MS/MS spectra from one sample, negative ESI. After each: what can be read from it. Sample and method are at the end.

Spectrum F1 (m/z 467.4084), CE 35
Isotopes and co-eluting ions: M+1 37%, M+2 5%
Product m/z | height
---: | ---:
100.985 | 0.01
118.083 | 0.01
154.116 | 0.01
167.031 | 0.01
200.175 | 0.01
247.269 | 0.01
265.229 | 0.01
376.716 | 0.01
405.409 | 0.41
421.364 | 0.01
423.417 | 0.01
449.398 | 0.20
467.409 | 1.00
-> Ion C29H55O4-, likely [M-H]- of C29H56O4; structure open. Class: Fatty Acyls. RT = 3.2 min.
Peak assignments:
- 405.409: C28H53O- loss of CH2O3
- 449.398: C29H53O3- loss of H2O
- 467.409: C29H55O4- precursor

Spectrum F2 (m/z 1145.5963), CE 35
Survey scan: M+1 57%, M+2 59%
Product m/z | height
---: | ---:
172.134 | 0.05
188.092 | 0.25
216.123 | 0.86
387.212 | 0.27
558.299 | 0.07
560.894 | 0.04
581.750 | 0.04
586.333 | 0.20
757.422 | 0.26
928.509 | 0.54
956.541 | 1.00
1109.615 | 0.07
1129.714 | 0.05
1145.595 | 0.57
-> Ion C54H90ClN6O18-, likely [M+Cl]- of C54H90N6O18; structure open. RT = 3.3 min.
Peak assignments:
- 172.134: C9H18NO2-
- 188.092: C8H14NO4-
- 216.123: C10H18NO4-
- 1109.615: C54H89N6O18- loss of HCl
- 1145.595: C54H90ClN6O18- precursor
Chance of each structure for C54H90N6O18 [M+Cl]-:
- valinomycin, CC1OC(=O)C(C(C)C)N=C(O)C(C(C)C)OC(=O)C(C(C)C)N=C(O)C(C)OC(=O)C(C(C)C)N=C(O)C(C(C)C)OC(=O)C(C(C)C)N=C(O)C(C)OC(=O)C(C(C)C)N=C(O)C(C(C)C)OC(=O)C(C(C)C)N=C1O (34%)
- CC1NC(=O)C(C(C)C)OC(=O)C(C(C)C)NC(=O)C(C(C)C)OC(=O)C(C)NC(=O)C(C(C)C)OC(=O)C(C(C)C)NC(=O)C(C(C)C)OC(=O)C(C)NC(=O)C(C(C)C)OC(=O)C(C(C)C)NC(=O)C(C(C)C)OC1=O (in silico) (9%)
- CC1OC(=O)C(C(C)C)NC(=O)C(C(C)C)NC(=O)C(C(C)C)OC(=O)C(C)OC(=O)C(C(C)C)NC(=O)C(C(C)C)OC(=O)C(C(C)C)NC(=O)C(C)OC(=O)C(C(C)C)NC(=O)C(C(C)C)OC(=O)C(C(C)C)NC1=O (8%)
- other (49%)

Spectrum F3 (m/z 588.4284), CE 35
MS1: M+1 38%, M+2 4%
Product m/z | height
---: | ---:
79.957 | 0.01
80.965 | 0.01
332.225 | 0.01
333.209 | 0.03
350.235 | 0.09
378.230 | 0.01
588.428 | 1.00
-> Ion formula C32H62NO6S-; adduct and structure open. RT = 3.3 min.
Peak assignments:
- 80.965: HO3S-
- 332.225: C17H34NO3S-
- 333.209: C17H33O4S-
- 350.235: C17H36NO4S-
- 378.230: C18H36NO5S-
- 588.428: C32H62NO6S- precursor

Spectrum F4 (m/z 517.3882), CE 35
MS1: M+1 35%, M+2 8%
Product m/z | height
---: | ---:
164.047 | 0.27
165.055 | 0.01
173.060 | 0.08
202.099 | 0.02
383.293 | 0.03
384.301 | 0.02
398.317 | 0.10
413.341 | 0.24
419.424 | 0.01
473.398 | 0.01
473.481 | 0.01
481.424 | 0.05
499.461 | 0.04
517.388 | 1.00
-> The ion is best explained as C32H53O5-. RT = 3.4 min.
Peak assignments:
- 164.047: C9H8O3-•
- 165.055: C9H9O3-
- 173.060: C11H9O2-
- 383.293: C26H39O2-
- 398.317: C27H42O2-•
- 413.341: C28H45O2-
- 517.388: C32H53O5- precursor

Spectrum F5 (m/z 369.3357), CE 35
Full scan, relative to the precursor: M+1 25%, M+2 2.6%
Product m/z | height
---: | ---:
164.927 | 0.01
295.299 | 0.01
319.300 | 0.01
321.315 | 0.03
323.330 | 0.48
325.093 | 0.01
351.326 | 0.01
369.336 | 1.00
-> Ion formula C23H45O3-; adduct and structure open. Class: Fatty Acyls. RT = 3.5 min.
Peak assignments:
- 321.315: C22H41O- loss of CH4O2
- 323.330: C22H43O- loss of CH2O2
- 369.336: C23H45O3- precursor

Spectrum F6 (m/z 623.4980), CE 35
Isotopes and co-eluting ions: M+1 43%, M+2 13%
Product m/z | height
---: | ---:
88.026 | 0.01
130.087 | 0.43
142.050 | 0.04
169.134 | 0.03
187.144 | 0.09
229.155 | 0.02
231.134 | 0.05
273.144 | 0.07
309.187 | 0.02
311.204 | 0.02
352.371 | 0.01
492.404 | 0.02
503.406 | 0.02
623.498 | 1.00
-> Precursor ion composition C36H67N2O6-; no structure assigned. RT = 3.6 min.
Peak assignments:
- 130.087: C6H12NO2-
- 142.050: C6H8NO3-
- 169.134: C9H17N2O-
- 187.144: C9H19N2O2-
- 229.155: C11H21N2O3-
- 231.134: C10H19N2O4-
- 273.144: C12H21N2O5-
- 492.404: C30H54NO4-
- 623.498: C36H67N2O6- precursor

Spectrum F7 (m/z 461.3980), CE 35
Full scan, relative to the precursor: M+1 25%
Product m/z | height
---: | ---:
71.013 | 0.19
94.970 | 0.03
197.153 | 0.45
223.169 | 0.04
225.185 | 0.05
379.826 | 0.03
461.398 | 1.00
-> Ion C30H53O3-, likely [M-H]- of C30H54O3; structure open. RT = 3.6 min.
Peak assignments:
- 71.013: C3H3O2-
- 197.153: C12H21O2-
- 223.169: C14H23O2-
- 225.185: C14H25O2-
- 461.398: C30H53O3- precursor

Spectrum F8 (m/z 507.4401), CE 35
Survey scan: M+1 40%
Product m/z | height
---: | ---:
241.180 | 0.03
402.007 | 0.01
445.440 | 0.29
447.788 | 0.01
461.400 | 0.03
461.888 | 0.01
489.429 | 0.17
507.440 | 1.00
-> Ion formula C32H59O4-; adduct and structure open. RT = 3.6 min.
Peak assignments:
- 241.180: C14H25O3-
- 445.440: C31H57O- loss of CH2O3
- 489.429: C32H57O3- loss of H2O
- 507.440: C32H59O4- precursor

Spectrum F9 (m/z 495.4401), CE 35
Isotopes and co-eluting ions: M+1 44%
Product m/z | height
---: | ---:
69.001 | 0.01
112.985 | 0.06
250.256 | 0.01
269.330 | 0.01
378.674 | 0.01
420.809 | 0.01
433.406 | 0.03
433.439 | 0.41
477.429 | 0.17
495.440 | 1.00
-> Ion C31H59O4-, likely [M-H]- of C31H60O4; structure open. RT = 3.6 min.
Peak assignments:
- 433.439: C30H57O- loss of CH2O3
- 477.429: C31H57O3- loss of H2O
- 495.440: C31H59O4- precursor

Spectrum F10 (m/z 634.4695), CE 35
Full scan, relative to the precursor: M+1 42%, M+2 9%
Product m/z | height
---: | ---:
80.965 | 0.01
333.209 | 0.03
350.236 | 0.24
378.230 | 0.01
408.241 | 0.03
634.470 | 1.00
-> Best ion formula, uncertain: C34H68NO7S-. Class: Fatty Acyls. RT = 3.6 min.
Peak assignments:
- 333.209: C17H33O4S-
- 350.236: C17H36NO4S-
- 408.241: C19H38NO6S-
- 634.470: C34H68NO7S- precursor

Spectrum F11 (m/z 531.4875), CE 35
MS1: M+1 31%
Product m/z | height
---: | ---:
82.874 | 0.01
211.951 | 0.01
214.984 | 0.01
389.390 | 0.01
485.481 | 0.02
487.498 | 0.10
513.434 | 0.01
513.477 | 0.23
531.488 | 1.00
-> Best ion formula, uncertain: C34H63N2O2-. RT = 3.7 min.
Peak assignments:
- 485.481: C33H61N2- loss of CH2O2
- 487.498: C33H63N2- loss of CO2
- 513.477: C34H61N2O- loss of H2O
- 531.488: C34H63N2O2- precursor

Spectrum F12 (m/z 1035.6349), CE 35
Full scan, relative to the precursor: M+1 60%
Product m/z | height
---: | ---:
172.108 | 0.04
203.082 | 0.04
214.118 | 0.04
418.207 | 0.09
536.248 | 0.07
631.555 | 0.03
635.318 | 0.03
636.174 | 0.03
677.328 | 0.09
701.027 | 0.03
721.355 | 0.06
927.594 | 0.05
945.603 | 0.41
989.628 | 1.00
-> No annotation. RT = 3.8 min

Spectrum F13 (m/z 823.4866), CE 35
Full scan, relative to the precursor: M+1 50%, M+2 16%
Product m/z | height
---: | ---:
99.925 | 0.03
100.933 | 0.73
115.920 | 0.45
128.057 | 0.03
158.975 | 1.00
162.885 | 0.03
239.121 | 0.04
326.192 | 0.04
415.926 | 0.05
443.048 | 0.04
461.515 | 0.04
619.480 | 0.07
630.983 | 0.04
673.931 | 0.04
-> No confident match or formula. RT = 4.0 min

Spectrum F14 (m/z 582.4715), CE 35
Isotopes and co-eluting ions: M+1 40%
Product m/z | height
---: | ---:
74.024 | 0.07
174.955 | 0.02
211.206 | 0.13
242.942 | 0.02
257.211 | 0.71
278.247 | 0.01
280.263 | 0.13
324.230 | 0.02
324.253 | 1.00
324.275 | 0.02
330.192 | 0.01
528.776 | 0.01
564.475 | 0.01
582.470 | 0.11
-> Ion formula C34H64NO6-; adduct and structure open. Class: Carboxylic acids and derivatives. RT = 4.2 min.
Peak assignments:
- 74.024: C2H4NO2-
- 211.206: C14H27O-
- 257.211: C15H29O3-
- 280.263: C18H34NO-
- 324.253: C19H34NO3-
- 582.470: C34H64NO6- precursor

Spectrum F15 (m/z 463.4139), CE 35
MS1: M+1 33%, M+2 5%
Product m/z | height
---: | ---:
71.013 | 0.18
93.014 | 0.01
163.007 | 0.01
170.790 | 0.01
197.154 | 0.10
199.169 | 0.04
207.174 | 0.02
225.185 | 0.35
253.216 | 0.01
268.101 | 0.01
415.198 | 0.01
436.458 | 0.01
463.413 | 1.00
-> Best ion formula, uncertain: C30H55O3-. RT = 4.2 min.
Peak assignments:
- 71.013: C3H3O2-
- 197.154: C12H21O2-
- 199.169: C12H23O2-
- 207.174: C14H23O-
- 225.185: C14H25O2-
- 463.413: C30H55O3- precursor

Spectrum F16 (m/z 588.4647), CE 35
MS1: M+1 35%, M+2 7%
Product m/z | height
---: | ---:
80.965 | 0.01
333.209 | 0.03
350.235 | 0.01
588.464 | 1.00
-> Ion formula C33H66NO5S-; adduct and structure open. Class: Fatty Acyls. RT = 4.3 min.
Peak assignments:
- 80.965: HO3S-
- 333.209: C17H33O4S-
- 350.235: C17H36NO4S-
- 588.464: C33H66NO5S- precursor

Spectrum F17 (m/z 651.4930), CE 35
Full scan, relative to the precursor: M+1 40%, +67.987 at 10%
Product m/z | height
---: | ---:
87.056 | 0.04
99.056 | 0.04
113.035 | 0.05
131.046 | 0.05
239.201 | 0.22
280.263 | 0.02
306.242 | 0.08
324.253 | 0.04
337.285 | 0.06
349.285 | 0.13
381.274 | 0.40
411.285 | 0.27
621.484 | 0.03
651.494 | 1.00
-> Ion formula C37H67N2O7-; adduct and structure open. RT = 4.4 min.
Peak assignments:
- 87.056: C3H7N2O-
- 99.056: C4H7N2O-
- 113.035: C4H5N2O2-
- 131.046: C4H7N2O3-
- 239.201: C15H27O2-
- 280.263: C18H34NO-
- 306.242: C19H32NO2-
- 324.253: C19H34NO3-
- 337.285: C20H37N2O2-
- 349.285: C21H37N2O2-
- 381.274: C21H37N2O4-
- 411.285: C22H39N2O5-
- 651.494: C37H67N2O7- precursor

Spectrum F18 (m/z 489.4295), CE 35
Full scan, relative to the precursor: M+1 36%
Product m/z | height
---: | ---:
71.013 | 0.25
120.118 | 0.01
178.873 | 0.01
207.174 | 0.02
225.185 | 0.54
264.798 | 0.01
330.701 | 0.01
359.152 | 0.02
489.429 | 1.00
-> Best ion formula, uncertain: C32H57O3-. RT = 4.4 min.
Peak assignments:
- 71.013: C3H3O2-
- 225.185: C14H25O2-
- 489.429: C32H57O3- precursor

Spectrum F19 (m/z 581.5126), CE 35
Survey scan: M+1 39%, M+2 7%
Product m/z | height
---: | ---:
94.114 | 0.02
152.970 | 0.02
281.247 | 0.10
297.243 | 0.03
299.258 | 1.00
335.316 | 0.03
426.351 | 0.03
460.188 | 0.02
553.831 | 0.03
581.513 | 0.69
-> Ion C36H69O5-, likely [M-H]- of C36H70O5; structure open. Class: Fatty Acyls. RT = 4.6 min.
Peak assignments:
- 281.247: C18H33O2-
- 299.258: C18H35O3-
- 581.513: C36H69O5- precursor
Chance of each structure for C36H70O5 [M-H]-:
- 12-(12-hydroxyoctadecanoyloxy)octadecanoic acid, CCCCCCC(O)CCCCCCCCCCC(=O)OC(CCCCCC)CCCCCCCCCCC(=O)O (7%)
- 12-(7-hydroxyoctadecanoyloxy)octadecanoic acid, CCCCCCCCCCCC(O)CCCCCC(=O)OC(CCCCCC)CCCCCCCCCCC(=O)O (4%)
- other (89%)

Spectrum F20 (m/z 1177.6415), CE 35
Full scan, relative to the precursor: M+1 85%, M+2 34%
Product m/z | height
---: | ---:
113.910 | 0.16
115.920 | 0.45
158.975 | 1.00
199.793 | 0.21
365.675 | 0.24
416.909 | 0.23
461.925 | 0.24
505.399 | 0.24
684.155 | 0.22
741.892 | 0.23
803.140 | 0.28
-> No annotation. RT = 4.7 min

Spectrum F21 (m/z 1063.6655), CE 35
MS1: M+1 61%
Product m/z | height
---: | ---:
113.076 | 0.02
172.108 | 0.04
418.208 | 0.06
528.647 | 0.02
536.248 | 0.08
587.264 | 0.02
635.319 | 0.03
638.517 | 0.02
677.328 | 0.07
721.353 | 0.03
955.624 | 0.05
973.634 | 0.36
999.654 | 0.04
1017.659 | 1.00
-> Not annotated. RT = 4.8 min

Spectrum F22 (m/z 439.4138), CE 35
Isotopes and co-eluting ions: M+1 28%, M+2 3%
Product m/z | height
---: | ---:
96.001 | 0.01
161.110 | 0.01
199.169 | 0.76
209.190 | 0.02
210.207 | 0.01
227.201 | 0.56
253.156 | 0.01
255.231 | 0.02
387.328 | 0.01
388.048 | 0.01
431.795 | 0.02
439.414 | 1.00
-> Best ion formula, uncertain: C28H55O3-. RT = 4.9 min.
Peak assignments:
- 199.169: C12H23O2-
- 227.201: C14H27O2-
- 439.414: C28H55O3- precursor

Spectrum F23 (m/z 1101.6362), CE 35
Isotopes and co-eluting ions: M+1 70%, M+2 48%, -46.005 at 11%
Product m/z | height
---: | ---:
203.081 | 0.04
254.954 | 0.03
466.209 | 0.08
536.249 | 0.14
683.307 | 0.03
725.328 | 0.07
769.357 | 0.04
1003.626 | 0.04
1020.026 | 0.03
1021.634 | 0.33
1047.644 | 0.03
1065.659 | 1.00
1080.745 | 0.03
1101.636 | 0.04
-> Unassigned. RT = 4.9 min

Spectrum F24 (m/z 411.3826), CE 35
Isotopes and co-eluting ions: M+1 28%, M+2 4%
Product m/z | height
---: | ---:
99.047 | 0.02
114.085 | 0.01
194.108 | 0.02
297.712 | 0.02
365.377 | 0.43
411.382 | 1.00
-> Ion formula C26H51O3-; adduct and structure open. RT = 5.0 min.
Peak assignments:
- 365.377: C25H49O- loss of CH2O2
- 411.382: C26H51O3- precursor

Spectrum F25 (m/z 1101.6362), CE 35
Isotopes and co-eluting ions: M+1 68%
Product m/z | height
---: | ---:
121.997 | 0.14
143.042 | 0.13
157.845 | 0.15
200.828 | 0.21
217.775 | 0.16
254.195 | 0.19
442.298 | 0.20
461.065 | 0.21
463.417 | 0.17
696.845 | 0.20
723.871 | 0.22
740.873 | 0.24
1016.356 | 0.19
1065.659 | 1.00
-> Not annotated. RT = 5.0 min

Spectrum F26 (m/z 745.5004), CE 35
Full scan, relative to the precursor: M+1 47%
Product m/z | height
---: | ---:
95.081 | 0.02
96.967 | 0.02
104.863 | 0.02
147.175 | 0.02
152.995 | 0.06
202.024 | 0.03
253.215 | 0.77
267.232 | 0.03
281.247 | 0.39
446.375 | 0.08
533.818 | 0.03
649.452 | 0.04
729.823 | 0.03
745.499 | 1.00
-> PG 16:1_18:1, C40H75O10P, [M-H]-; phosphatidylglycerol (or its isomer BMP) by its class-specific fragments. Chain lengths come from the fragments; sn-positions and double-bond positions are open. RT = 5.0 min.
Peak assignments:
- 152.995: C3H6O5P-
- 253.215: C16H29O2-
- 267.232: C17H31O2-
- 281.247: C18H33O2-
- 745.499: C40H74O10P- precursor

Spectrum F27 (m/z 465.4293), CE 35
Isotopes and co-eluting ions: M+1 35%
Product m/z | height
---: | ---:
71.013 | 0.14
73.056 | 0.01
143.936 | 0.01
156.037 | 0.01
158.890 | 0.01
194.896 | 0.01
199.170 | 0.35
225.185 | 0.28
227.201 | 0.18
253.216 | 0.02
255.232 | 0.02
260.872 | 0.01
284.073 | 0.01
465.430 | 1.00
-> Ion formula C30H57O3-; adduct and structure open. RT = 5.2 min.
Peak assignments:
- 71.013: C3H3O2-
- 199.170: C12H23O2-
- 225.185: C14H25O2-
- 227.201: C14H27O2-
- 253.216: C16H29O2-
- 255.232: C16H31O2-
- 465.430: C30H57O3- precursor

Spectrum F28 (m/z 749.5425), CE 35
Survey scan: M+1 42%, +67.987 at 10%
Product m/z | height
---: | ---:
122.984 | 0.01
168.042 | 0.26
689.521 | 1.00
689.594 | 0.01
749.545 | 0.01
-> Ion formula C39H78N2O9P-; adduct and structure open. RT = 5.5 min.
Peak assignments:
- 168.042: C4H11NO4P-
- 689.521: C37H74N2O7P- loss of C2H4O2
- 749.545: C39H78N2O9P- precursor

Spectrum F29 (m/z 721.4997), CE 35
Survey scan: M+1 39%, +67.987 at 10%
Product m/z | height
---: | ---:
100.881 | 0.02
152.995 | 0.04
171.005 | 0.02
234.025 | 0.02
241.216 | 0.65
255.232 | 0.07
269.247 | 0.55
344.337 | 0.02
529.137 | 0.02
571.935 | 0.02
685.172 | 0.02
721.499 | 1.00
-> Level 3: PG 15:0_17:0 | C38H75O10P | [M-H]-. The spectrum gives chain length, not branching or attachment site. RT = 5.6 min.
Peak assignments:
- 152.995: C3H6O5P-
- 241.216: C15H29O2-
- 255.232: C16H31O2-
- 269.247: C17H33O2-
- 721.499: C38H74O10P- precursor

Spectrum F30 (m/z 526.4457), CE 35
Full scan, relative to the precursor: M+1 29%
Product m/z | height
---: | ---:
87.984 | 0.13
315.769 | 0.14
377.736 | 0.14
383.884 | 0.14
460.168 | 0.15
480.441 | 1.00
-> Ion formula C31H60NO5-; adduct and structure open. RT = 5.7 min.
Peak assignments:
- 480.441: C30H58NO3- loss of CH2O2

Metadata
Organism or sample type: Homo sapiens
MS platform: Obitrap ID-X Tribrid
Time: 872 days post-mortem
Method: HILIC, negative ESI, metabolomics
Decomposition stage: Skeletonised
Clinical group: deceased body donor
Material: tibial bone
Project: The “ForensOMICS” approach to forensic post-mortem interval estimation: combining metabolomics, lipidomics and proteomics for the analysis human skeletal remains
